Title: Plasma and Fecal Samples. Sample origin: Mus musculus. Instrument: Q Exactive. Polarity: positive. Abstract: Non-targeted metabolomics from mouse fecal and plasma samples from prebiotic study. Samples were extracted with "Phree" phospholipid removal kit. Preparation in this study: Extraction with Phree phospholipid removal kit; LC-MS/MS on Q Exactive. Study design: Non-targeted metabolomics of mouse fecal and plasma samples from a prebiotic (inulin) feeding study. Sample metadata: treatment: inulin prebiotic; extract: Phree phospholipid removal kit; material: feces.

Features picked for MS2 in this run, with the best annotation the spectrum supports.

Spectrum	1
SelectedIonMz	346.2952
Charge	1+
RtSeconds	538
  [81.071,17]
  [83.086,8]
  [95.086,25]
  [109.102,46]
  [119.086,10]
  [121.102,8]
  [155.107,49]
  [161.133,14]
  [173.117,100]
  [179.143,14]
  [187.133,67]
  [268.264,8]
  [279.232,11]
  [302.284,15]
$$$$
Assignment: The ion is C19H40NO4+.
Peaks:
81.071: C6H9+
83.086: C6H11+
95.086: C7H11+
109.102: C8H13+
119.086: C9H11+
121.102: C9H13+
155.107: C9H15O2+
161.133: C12H17+
173.117: C9H17O3+
179.143: C12H19O+
187.133: C10H19O3+
268.264: C17H34NO+ (C2H6O3 lost)
279.232: C18H31O2+ (CH9NO2 lost)

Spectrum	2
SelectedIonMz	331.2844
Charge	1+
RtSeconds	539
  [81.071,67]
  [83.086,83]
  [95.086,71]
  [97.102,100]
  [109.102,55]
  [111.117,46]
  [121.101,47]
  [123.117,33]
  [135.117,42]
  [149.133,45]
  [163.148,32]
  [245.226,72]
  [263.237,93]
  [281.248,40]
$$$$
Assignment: Ion C19H39O4+, likely [M+H]+ of C19H38O4; structure open. Likely class: Fatty Acyls.
Peaks:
81.071: C6H9+
83.086: C6H11+
95.086: C7H11+
97.102: C7H13+
109.102: C8H13+
111.117: C8H15+
121.101: C9H13+
123.117: C9H15+
135.117: C10H15+
149.133: C11H17+
163.148: C12H19+
245.226: C18H29+ (CH10O4 lost)
263.237: C18H31O+ (CH8O3 lost)
281.248: C18H33O2+ (CH6O2 lost)
Candidates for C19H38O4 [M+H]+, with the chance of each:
methyl 10,18-dihydroxyoctadecanoate, COC(=O)CCCCCCCCC(O)CCCCCCCCO: 0.17
methyl 9,18-dihydroxyoctadecanoate, COC(=O)CCCCCCCC(O)CCCCCCCCCO: 0.16
methyl 9,10-dihydroxyoctadecanoate, CCCCCCCCC(O)C(O)CCCCCCCC(=O)OC: 0.06
none of these: 0.61

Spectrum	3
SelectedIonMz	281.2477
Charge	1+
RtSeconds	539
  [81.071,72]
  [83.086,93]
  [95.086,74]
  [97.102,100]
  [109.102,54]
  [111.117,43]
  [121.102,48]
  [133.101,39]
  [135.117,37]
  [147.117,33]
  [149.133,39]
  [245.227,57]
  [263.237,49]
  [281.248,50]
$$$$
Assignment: The ion is C18H33O2+. Likely class: Fatty Acyls.
Peaks:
81.071: C6H9+
83.086: C6H11+
95.086: C7H11+
97.102: C7H13+
109.102: C8H13+
111.117: C8H15+
121.102: C9H13+
133.101: C10H13+
135.117: C10H15+
147.117: C11H15+
149.133: C11H17+
245.227: C18H29+ (2 H2O lost)
263.237: C18H31O+ (H2O lost)
281.248: C18H33O2+ precursor

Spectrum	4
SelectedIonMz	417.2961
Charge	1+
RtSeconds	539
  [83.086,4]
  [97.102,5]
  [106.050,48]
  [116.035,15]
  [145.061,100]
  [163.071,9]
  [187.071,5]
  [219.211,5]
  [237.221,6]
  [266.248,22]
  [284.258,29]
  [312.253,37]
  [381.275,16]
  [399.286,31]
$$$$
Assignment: Ion C21H41N2O6+, likely [M+H]+ of C21H40N2O6; structure open. Likely class: Carboxylic acids and derivatives.
Peaks:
83.086: C6H11+
97.102: C7H13+
106.050: C3H8NO3+
116.035: C4H6NO3+
145.061: C5H9N2O3+
163.071: C5H11N2O4+
187.071: C7H11N2O4+
219.211: C16H27+
237.221: C16H29O+
266.248: C17H32NO+
284.258: C17H34NO2+
312.253: C18H34NO3+
381.275: C21H37N2O4+ (2 H2O lost)
399.286: C21H39N2O5+ (H2O lost)
Candidates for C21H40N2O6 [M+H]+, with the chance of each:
CCCCCCCCCCCCCC(O)CC(=O)NCC(=O)NC(CO)C(=O)O (in silico): 0.15
CC(C)CCCCCCCCCCC(O)CC(=O)NCC(=O)NC(CO)C(=O)O (in silico): 0.06
none of these: 0.79

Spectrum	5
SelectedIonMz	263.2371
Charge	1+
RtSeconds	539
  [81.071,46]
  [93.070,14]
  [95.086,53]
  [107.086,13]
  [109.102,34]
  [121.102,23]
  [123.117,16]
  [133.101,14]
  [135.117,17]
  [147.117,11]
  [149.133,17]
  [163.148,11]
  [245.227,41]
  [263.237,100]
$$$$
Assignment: The ion is C18H31O+. Likely class: Fatty Acyls. May be an in-source fragment.
Peaks:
81.071: C6H9+
93.070: C7H9+
95.086: C7H11+
107.086: C8H11+
109.102: C8H13+
121.102: C9H13+
123.117: C9H15+
133.101: C10H13+
135.117: C10H15+
147.117: C11H15+
149.133: C11H17+
163.148: C12H19+
245.227: C18H29+ (H2O lost)
263.237: C18H31O+ precursor

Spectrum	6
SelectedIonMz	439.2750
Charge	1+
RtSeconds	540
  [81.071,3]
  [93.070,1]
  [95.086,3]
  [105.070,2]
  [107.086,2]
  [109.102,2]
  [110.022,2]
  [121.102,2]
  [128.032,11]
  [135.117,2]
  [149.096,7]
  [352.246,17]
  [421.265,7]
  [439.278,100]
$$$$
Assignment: Ion C21H40N2NaO6+, likely [M+Na]+ of C21H40N2O6; structure open. Likely class: Carboxylic acids and derivatives.
Peaks:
81.071: C6H9+
93.070: C7H9+
95.086: C7H11+
105.070: C8H9+
107.086: C8H11+
109.102: C8H13+
110.022: C3H5NNaO2+
121.102: C9H13+
128.032: C3H7NNaO3+
135.117: C10H15+
149.096: C10H13O+
352.246: C18H35NNaO4+ (C3H5NO2 lost)
439.278: C21H40N2NaO6+ precursor
Candidates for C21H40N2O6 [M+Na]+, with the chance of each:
CCCCCCCCCCCCCC(O)CC(=O)NCC(=O)NC(CO)C(=O)O (in silico): 0.09
CC(C)CCCCCCCCCCC(O)CC(=O)NCC(=O)NC(CO)C(=O)O (in silico): 0.07
none of these: 0.84

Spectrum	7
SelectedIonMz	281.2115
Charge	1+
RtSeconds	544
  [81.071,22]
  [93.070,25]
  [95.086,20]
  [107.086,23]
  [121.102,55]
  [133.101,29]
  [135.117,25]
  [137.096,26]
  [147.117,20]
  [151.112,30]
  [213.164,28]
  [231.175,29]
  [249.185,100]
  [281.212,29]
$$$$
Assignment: The ion is C17H29O3+.
Peaks:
81.071: C6H9+
93.070: C7H9+
95.086: C7H11+
107.086: C8H11+
121.102: C9H13+
133.101: C10H13+
135.117: C10H15+
137.096: C9H13O+
147.117: C11H15+
151.112: C10H15O+
213.164: C16H21+ (CH8O3 lost)
231.175: C16H23O+ (CH6O2 lost)
249.185: C16H25O2+ (CH4O lost)
281.212: C17H29O3+ precursor

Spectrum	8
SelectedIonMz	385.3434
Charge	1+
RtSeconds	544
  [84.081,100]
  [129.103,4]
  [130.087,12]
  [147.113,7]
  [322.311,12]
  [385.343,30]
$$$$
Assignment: Ion C22H45N2O3+, likely [M+H]+ of C22H44N2O3; structure open.
Peaks:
84.081: C5H10N+
130.087: C6H12NO2+
147.113: C6H15N2O2+
322.311: C21H40NO+ (CH5NO2 lost)
385.343: C22H45N2O3+ precursor
Candidates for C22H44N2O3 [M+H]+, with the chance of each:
2-amino-6-(hexadecanoylamino)hexanoic acid, CCCCCCCCCCCCCCCC(=O)NCCCCC(N)C(=O)O: 0.18
Lys-C16:0, CCCCCCCCCCCCCCCC(=O)NC(CCCCN)C(=O)O: 0.12
none of these: 0.70

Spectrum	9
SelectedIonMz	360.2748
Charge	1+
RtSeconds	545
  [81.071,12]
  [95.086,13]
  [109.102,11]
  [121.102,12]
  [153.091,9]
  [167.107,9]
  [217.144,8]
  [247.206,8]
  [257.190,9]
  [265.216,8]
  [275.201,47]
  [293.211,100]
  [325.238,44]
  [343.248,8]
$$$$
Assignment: The ion is C19H38NO5+.
Peaks:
81.071: C6H9+
95.086: C7H11+
109.102: C8H13+
121.102: C9H13+
153.091: C9H13O2+
167.107: C10H15O2+
217.144: C11H21O4+
247.206: C17H27O+
257.190: C18H25O+
265.216: C17H29O2+ (C2H9NO3 lost)
275.201: C18H27O2+ (CH11NO3 lost)
293.211: C18H29O3+ (CH9NO2 lost)
325.238: C19H33O4+ (H2O + NH3 lost)
343.248: C19H35O5+ (NH3 lost)

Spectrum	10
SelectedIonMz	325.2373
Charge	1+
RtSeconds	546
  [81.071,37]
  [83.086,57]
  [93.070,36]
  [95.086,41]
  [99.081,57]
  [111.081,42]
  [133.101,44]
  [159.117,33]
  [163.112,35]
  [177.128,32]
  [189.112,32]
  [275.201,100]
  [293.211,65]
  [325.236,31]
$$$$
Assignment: The ion is C19H33O4+.
Peaks:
81.071: C6H9+
83.086: C6H11+
93.070: C7H9+
95.086: C7H11+
99.081: C6H11O+
111.081: C7H11O+
133.101: C10H13+
159.117: C12H15+
163.112: C11H15O+
177.128: C12H17O+
189.112: C9H17O4+
275.201: C18H27O2+ (CH6O2 lost)
293.211: C18H29O3+ (CH4O lost)
325.236: C19H33O4+ precursor

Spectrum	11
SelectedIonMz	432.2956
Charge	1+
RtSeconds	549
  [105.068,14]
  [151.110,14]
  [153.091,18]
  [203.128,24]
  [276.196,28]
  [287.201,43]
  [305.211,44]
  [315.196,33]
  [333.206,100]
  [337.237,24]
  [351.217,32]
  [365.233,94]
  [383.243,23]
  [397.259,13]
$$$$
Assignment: Ion C22H42NO7+, likely [M+NH4]+ of C22H38O7; structure open.
Peaks:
153.091: C9H13O2+
203.128: C10H19O4+
287.201: C19H27O2+
305.211: C19H29O3+
315.196: C20H27O3+
333.206: C20H29O4+ (C2H13NO3 lost)
337.237: C20H33O4+ (C2H9NO3 lost)
351.217: C20H31O5+ (C2H11NO2 lost)
365.233: C21H33O5+ (CH9NO2 lost)
383.243: C21H35O6+ (CH7NO lost)
397.259: C22H37O6+ (H2O + NH3 lost)

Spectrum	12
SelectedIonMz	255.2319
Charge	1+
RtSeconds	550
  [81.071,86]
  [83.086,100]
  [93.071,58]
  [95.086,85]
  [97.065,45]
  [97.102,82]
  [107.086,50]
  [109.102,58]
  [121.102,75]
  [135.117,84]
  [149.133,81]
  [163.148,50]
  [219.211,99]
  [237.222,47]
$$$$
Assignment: The ion is C16H31O2+.
Peaks:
81.071: C6H9+
83.086: C6H11+
93.071: C7H9+
95.086: C7H11+
97.065: C6H9O+
97.102: C7H13+
107.086: C8H11+
109.102: C8H13+
121.102: C9H13+
135.117: C10H15+
219.211: C16H27+ (2 H2O lost)
237.222: C16H29O+ (H2O lost)
